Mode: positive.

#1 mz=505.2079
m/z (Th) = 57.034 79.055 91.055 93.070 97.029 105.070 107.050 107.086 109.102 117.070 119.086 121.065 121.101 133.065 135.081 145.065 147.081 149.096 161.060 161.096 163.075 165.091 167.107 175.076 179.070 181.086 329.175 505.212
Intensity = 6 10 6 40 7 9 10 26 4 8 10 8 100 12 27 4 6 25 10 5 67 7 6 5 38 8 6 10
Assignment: The ion is C26H33O10+. It comes off at 318 s.

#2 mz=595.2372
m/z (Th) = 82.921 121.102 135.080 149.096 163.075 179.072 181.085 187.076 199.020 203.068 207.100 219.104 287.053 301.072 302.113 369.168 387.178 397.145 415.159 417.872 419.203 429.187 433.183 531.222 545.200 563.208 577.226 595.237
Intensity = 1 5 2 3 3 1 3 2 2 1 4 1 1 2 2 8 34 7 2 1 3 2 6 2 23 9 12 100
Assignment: Likely formula C27H40O13 ([M+Na]+, ion C27H40NaO13+). It comes off at 319 s.

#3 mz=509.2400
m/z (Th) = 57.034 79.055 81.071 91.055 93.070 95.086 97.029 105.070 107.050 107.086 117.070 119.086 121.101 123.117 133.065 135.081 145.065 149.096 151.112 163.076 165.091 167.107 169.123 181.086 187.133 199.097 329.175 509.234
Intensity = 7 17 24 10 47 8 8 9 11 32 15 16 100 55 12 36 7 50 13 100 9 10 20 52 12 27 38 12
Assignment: The ion is C26H37O10+. It comes off at 319 s.

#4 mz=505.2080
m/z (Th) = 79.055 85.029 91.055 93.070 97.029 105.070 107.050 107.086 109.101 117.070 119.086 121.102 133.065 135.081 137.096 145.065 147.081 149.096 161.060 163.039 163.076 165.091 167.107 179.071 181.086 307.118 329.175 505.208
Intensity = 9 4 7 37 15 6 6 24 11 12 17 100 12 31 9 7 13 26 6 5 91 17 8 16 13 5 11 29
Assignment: The ion is C26H33O10+. It comes off at 320 s.

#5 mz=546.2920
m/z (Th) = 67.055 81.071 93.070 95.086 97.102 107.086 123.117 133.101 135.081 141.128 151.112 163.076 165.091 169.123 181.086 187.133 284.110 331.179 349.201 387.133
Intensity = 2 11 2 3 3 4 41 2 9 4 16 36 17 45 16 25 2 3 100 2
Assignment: Likely formula C26H40O11 ([M+NH4]+, ion C26H44NO11+). Class: Prenol lipids. It comes off at 321 s.

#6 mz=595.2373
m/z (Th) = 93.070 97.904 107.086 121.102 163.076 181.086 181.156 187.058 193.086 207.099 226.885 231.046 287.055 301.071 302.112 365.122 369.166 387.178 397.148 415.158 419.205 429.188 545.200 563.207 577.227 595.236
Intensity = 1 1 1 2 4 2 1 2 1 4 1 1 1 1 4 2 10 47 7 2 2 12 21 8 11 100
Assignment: Likely formula C27H40O13 ([M+Na]+, ion C27H40NaO13+). It comes off at 324 s.

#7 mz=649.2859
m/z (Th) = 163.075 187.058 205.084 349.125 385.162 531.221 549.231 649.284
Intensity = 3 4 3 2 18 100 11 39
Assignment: Likely formula C31H46O13 ([M+Na]+, ion C31H46NaO13+). It comes off at 325 s.

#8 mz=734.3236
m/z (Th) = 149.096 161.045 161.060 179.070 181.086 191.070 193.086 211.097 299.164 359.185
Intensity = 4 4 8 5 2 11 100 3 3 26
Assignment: Likely formula C33H48O17 ([M+NH4]+, ion C33H52NO17+). Class: Prenol lipids. It comes off at 327 s.
Possible structures for C33H48O17 [M+NH4]+ (probability): C=CC(C)(CCC=C(C)C(=O)OC1CC2C(C(=O)OC)=COC(OC3OC(CO)C(O)C(=O)C3O)C2C1C)OC1OC(CO)C(O)C(O)C1O (in silico): 0.17; something else: 0.83

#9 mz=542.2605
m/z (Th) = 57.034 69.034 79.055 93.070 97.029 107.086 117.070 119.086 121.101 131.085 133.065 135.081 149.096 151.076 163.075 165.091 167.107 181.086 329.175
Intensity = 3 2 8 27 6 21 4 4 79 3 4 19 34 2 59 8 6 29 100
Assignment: Likely formula C26H36O11 ([M+NH4]+, ion C26H40NO11+). Class: Prenol lipids. It comes off at 327 s.

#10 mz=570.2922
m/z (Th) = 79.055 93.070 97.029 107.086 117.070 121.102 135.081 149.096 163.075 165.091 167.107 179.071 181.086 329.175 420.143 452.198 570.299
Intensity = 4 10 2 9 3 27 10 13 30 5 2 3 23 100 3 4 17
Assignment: Formula only (level 4): ion C28H44NO11+; adduct uncertain. It comes off at 328 s.

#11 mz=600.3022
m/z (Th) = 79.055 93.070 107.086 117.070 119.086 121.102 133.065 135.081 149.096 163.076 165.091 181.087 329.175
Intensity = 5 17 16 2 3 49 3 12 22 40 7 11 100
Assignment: Likely formula C29H42O12 ([M+NH4]+, ion C29H46NO12+). Class: Prenol lipids. It comes off at 329 s.

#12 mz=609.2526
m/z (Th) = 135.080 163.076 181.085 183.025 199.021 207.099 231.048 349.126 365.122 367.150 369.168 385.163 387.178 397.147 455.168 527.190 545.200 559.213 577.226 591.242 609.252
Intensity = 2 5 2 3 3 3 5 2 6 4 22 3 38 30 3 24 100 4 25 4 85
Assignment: Likely formula C28H42O13 ([M+Na]+, ion C28H42NaO13+). Class: Prenol lipids. It comes off at 329 s.

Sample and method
Organism: Penstemon hirsutus
Mass spectrometer: Orbitrap Fusion
Material: flower
Setting: botanical garden, adult live plants
Title: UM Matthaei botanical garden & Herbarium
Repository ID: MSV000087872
